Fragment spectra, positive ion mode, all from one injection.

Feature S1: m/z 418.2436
# LARGE (over 50%)
111.0441 [C6H7O2+], 129.0546 [C6H9O3+], 183.1016 [C10H15O3+], 201.1121 [C10H17O4+]
# MEDIUM (15 to 50%)
101.0597 [C5H9O2+], 147.0652 [C6H11O4+], 255.1591 [C14H23O4+ loss of C6H13NO4], 401.2178 [C20H33O8+ loss of NH3]
# SMALL (up to 15%)
83.0493 [C5H7O+], 383.2074 [C20H31O7+ loss of H2O + NH3]
What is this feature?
Ion formula C20H36NO8+; adduct and structure open. Confidence 1.00. tR 9.5 min.

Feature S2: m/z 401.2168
# LARGE (over 50%)
111.0440 [C6H7O2+], 129.0545 [C6H9O3+], 201.1120 [C10H17O4+]
# MEDIUM (15 to 50%)
101.0597 [C5H9O2+], 147.0651 [C6H11O4+], 183.1015 [C10H15O3+]
# SMALL (up to 15%)
83.0492 [C5H7O+], 255.1590 [C14H23O4+ loss of C6H10O4], 329.1594, 401.2166 [C20H33O8+ precursor]
What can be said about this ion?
Ion formula C20H33O8+; adduct and structure open. Class: Carboxylic acids and derivatives. Confidence 1.00. tR 9.6 min.

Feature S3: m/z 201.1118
# LARGE (over 50%)
101.0597 [C5H9O2+ loss of C5H8O2], 111.0441 [C6H7O2+ loss of C4H10O2], 129.0546 [C6H9O3+ loss of C4H8O]
# MEDIUM (15 to 50%)
83.0493 [C5H7O+ loss of C5H10O3], 147.0652 [C6H11O4+ loss of C4H6], 201.1121 [C10H17O4+ precursor]
# SMALL (up to 15%)
95.0855, 128.1434, 137.0960, 183.1016 [C10H15O3+ loss of H2O]
Annotation?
Ion formula C10H17O4+; adduct and structure open. May be an in-source fragment. Confidence 1.00. tR 9.6 min.

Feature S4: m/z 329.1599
# LARGE (over 50%)
101.0598 [C5H9O2+], 111.0441 [C6H7O2+], 129.0546 [C6H9O3+], 147.0652 [C6H11O4+ loss of C10H14O3], 201.1122 [C10H17O4+ loss of C6H8O3]
# MEDIUM (15 to 50%)
83.0493 [C5H7O+], 183.1017 [C10H15O3+ loss of C6H10O4], 268.2636
# SMALL (up to 15%)
98.9842, 107.0859
Annotation?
Ion formula C16H25O7+; adduct and structure open. Confidence 0.99. tR 9.6 min.
Chance of each structure for C16H26O8 [M+H-H2O]+: 6-[4-(5-carboxypentanoyloxy)butoxy]-6-oxohexanoic acid, O=C(O)CCCCC(=O)OCCCCOC(=O)CCCCC(=O)O: 0.16; 6-[3-(5-carboxypentanoyloxy)butoxy]-6-oxohexanoic acid, CC(CCOC(=O)CCCCC(=O)O)OC(=O)CCCCC(=O)O: 0.12; CC(COC(=O)CCCCC(=O)O)COC(=O)CCCCC(=O)O: 0.12; not listed: 0.60

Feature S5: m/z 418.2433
# LARGE (over 50%)
111.0440 [C6H7O2+], 129.0546 [C6H9O3+], 201.1120 [C10H17O4+]
# MEDIUM (15 to 50%)
101.0597 [C5H9O2+], 183.1015 [C10H15O3+], 401.2170 [C20H33O8+ loss of NH3]
# SMALL (up to 15%)
83.0492 [C5H7O+], 147.0651 [C6H11O4+], 255.1590 [C14H23O4+ loss of C6H13NO4], 329.1595
What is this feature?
[M+NH4]+ of C20H32O8. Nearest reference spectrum (AA-BD)2 cylic, O=C1CCCCC(=O)OCCCCOC(=O)CCCCC(=O)OCCCCO1; the fit is partial, so an isomer is as likely. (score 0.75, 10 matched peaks). tR 9.6 min.

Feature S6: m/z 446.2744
# LARGE (over 50%)
201.1122 [C10H17O4+], 401.2177 [C20H33O8+ loss of C2H7N], 446.2759 [C22H40NO8+ precursor]
# MEDIUM (15 to 50%)
111.0440 [C6H7O2+], 129.0547 [C6H9O3+], 183.1017 [C10H15O3+]
# SMALL (up to 15%)
101.0596 [C5H9O2+], 105.0333 [C7H5O+], 147.0658 [C6H11O4+], 329.1604 [C16H25O7+ loss of C6H15NO]
Best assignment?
Likely formula C22H36O8 ([M+NH4]+, ion C22H40NO8+). Confidence 0.91. tR 9.7 min.

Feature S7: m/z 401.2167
# LARGE (over 50%)
111.0440 [C6H7O2+], 129.0546 [C6H9O3+], 201.1121 [C10H17O4+]
# MEDIUM (15 to 50%)
101.0597 [C5H9O2+], 147.0651 [C6H11O4+], 183.1016 [C10H15O3+]
# SMALL (up to 15%)
83.0493 [C5H7O+], 255.1590 [C14H23O4+ loss of C6H10O4], 329.1594, 401.2181 [C20H33O8+ precursor]
Which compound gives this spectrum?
Ion formula C20H33O8+; adduct and structure open. Class: Carboxylic acids and derivatives. Confidence 1.00. tR 9.7 min.

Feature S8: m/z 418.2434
# LARGE (over 50%)
111.0440 [C6H7O2+], 129.0546 [C6H9O3+], 201.1120 [C10H17O4+]
# MEDIUM (15 to 50%)
101.0597 [C5H9O2+], 183.1015 [C10H15O3+], 401.2170 [C20H33O8+ loss of NH3]
# SMALL (up to 15%)
83.0492 [C5H7O+], 147.0651 [C6H11O4+], 255.1591 [C14H23O4+ loss of C6H13NO4], 329.1595
Best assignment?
[M+NH4]+ of C20H32O8. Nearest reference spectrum (AA-BD)2 cylic, O=C1CCCCC(=O)OCCCCOC(=O)CCCCC(=O)OCCCCO1; the fit is partial, so an isomer is as likely. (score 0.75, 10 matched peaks). tR 9.7 min.

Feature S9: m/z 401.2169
# LARGE (over 50%)
111.0441 [C6H7O2+], 129.0546 [C6H9O3+], 201.1121 [C10H17O4+]
# MEDIUM (15 to 50%)
101.0598 [C5H9O2+], 147.0652 [C6H11O4+], 183.1016 [C10H15O3+]
# SMALL (up to 15%)
83.0493 [C5H7O+], 255.1590 [C14H23O4+ loss of C6H10O4], 329.1596, 401.2180 [C20H33O8+ precursor]
Identity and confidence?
Ion formula C20H33O8+; adduct and structure open. Class: Carboxylic acids and derivatives. Confidence 1.00. tR 9.8 min.

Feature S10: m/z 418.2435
# LARGE (over 50%)
111.0440 [C6H7O2+], 129.0546 [C6H9O3+], 201.1121 [C10H17O4+]
# MEDIUM (15 to 50%)
101.0597 [C5H9O2+], 183.1016 [C10H15O3+], 401.2171 [C20H33O8+ loss of NH3]
# SMALL (up to 15%)
83.0493 [C5H7O+], 147.0652 [C6H11O4+], 255.1591 [C14H23O4+ loss of C6H13NO4], 329.1595
Identity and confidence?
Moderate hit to (AA-BD)2 cylic, O=C1CCCCC(=O)OCCCCOC(=O)CCCCC(=O)OCCCCO1; C20H32O8 as [M+NH4]+. The formula is firmer than the structure. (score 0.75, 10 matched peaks). tR 9.8 min.

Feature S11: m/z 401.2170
# LARGE (over 50%)
111.0441 [C6H7O2+], 129.0547 [C6H9O3+], 201.1122 [C10H17O4+]
# MEDIUM (15 to 50%)
101.0598 [C5H9O2+], 147.0652 [C6H11O4+], 183.1017 [C10H15O3+]
# SMALL (up to 15%)
83.0493 [C5H7O+], 255.1590 [C14H23O4+ loss of C6H10O4], 329.1595, 401.2191 [C20H33O8+ precursor]
Which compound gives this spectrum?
Ion formula C20H33O8+; adduct and structure open. Class: Carboxylic acids and derivatives. Confidence 1.00. tR 9.9 min.

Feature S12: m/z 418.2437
# LARGE (over 50%)
111.0441 [C6H7O2+], 129.0546 [C6H9O3+], 201.1121 [C10H17O4+]
# MEDIUM (15 to 50%)
101.0598 [C5H9O2+], 147.0652 [C6H11O4+], 183.1016 [C10H15O3+], 401.2172 [C20H33O8+ loss of NH3]
# SMALL (up to 15%)
83.0493 [C5H7O+], 255.1591 [C14H23O4+ loss of C6H13NO4], 329.1595
What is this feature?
Tentative: (AA-BD)2 cylic (C20H32O8, [M+NH4]+), O=C1CCCCC(=O)OCCCCOC(=O)CCCCC(=O)OCCCCO1, or a close isomer. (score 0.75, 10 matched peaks). tR 9.9 min.

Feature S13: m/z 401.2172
# LARGE (over 50%)
111.0441 [C6H7O2+], 129.0546 [C6H9O3+], 201.1121 [C10H17O4+]
# MEDIUM (15 to 50%)
101.0598 [C5H9O2+], 147.0652 [C6H11O4+], 183.1016 [C10H15O3+]
# SMALL (up to 15%)
83.0493 [C5H7O+], 217.1224 [C14H17O2+ loss of C6H16O6], 249.1485 [C15H21O3+ loss of C5H12O5], 277.1437
What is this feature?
Ion formula C20H33O8+; adduct and structure open. Confidence 1.00. tR 10.0 min.

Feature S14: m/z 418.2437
# LARGE (over 50%)
111.0440 [C6H7O2+], 129.0546 [C6H9O3+], 201.1121 [C10H17O4+]
# MEDIUM (15 to 50%)
101.0597 [C5H9O2+], 147.0652 [C6H11O4+], 183.1016 [C10H15O3+], 217.1224 [C14H17O2+], 249.1485, 277.1435, 401.2170 [C20H33O8+ loss of NH3]
What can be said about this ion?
Ion formula C20H36NO8+; adduct and structure open. Confidence 1.00. tR 10.0 min.

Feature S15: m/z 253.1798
# LARGE (over 50%)
197.1173 [C11H17O3+ loss of C4H8]
# MEDIUM (15 to 50%)
141.0546 [C7H9O3+ loss of C8H16], 179.1067 [C11H15O2+ loss of C4H10O], 253.1805 [C15H25O3+ precursor]
# SMALL (up to 15%)
95.0493 [C6H7O+ loss of C9H18O2], 95.0856 [C7H11+ loss of C8H14O3], 97.0284 [C5H5O2+ loss of C10H20O], 107.0856 [C8H11+ loss of C7H14O3], 123.0441 [C7H7O2+ loss of C8H18O], 235.1126
Best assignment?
Likely formula C15H24O3 ([M+H]+, ion C15H25O3+). Confidence 0.96. tR 10.0 min.

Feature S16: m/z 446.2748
# LARGE (over 50%)
81.0701 [C6H9+], 93.0701 [C7H9+], 95.0856 [C7H11+], 107.0856 [C8H11+], 109.1014 [C8H13+], 129.0546 [C6H9O3+], 135.0804 [C9H11O+], 201.1120 [C10H17O4+], 401.2183 [C20H33O8+ loss of C2H7N], 446.2731 [C22H40NO8+ precursor]
Best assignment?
Ion formula C22H40NO8+; adduct and structure open. Confidence 0.91. tR 10.1 min.

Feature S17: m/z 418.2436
# LARGE (over 50%)
111.0440 [C6H7O2+], 129.0545 [C6H9O3+], 201.1120 [C10H17O4+]
# MEDIUM (15 to 50%)
101.0597 [C5H9O2+], 147.0651 [C6H11O4+], 183.1015 [C10H15O3+], 401.2169 [C20H33O8+ loss of NH3]
# SMALL (up to 15%)
83.0492 [C5H7O+], 255.1590 [C14H23O4+ loss of C6H13NO4], 329.1593
Identity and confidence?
Formula C20H32O8, ion [M+NH4]+. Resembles (AA-BD)2 cylic (O=C1CCCCC(=O)OCCCCOC(=O)CCCCC(=O)OCCCCO1) but not peak for peak; possibly an isomer. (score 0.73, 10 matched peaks). tR 10.1 min.

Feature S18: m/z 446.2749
# LARGE (over 50%)
201.1122 [C10H17O4+]
# MEDIUM (15 to 50%)
83.0857 [C6H11+], 101.0599 [C5H9O2+], 111.0442 [C6H7O2+], 113.0598 [C6H9O2+], 129.0547 [C6H9O3+], 147.0660 [C6H11O4+], 183.1022 [C10H15O3+], 329.1590 [C16H25O7+ loss of C6H15NO], 446.2790 [C22H40NO8+ precursor]
Best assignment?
Likely formula C22H36O8 ([M+NH4]+, ion C22H40NO8+). Confidence 0.91. tR 10.2 min.

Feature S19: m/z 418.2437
# LARGE (over 50%)
111.0440 [C6H7O2+], 129.0546 [C6H9O3+], 201.1121 [C10H17O4+]
# MEDIUM (15 to 50%)
101.0597 [C5H9O2+], 147.0652 [C6H11O4+], 183.1016 [C10H15O3+], 401.2172 [C20H33O8+ loss of NH3]
# SMALL (up to 15%)
83.0492 [C5H7O+], 255.1590 [C14H23O4+ loss of C6H13NO4], 329.1595
Identity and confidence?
C20H32O8, [M+NH4]+: (AA-BD)2 cylic or an isomer (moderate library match). C1CCCC(=O)OCCCCOC(=O)CCCCC(=O)OCCCCOC1=O. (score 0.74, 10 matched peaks). tR 10.2 min.

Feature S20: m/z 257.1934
# LARGE (over 50%)
257.1933 [C15H29OS+ precursor]
# SMALL (up to 15%)
77.0058 [C2H5OS+ loss of C13H24], 81.0700 [C6H9+ loss of C9H20OS], 83.0856 [C6H11+ loss of C9H18OS], 95.0855 [C7H11+ loss of C8H18OS], 97.1012 [C7H13+ loss of C8H16OS], 109.1012 [C8H13+ loss of C7H16OS], 111.1168 [C8H15+ loss of C7H14OS], 123.1168 [C9H15+ loss of C6H14OS], 137.1325 [C10H17+ loss of C5H12OS]
Annotation?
Ion formula C15H29OS+; adduct and structure open. Confidence 0.95. tR 10.3 min.

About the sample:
Source given for the study: environmental samples
Instrument: Q Exactive
Study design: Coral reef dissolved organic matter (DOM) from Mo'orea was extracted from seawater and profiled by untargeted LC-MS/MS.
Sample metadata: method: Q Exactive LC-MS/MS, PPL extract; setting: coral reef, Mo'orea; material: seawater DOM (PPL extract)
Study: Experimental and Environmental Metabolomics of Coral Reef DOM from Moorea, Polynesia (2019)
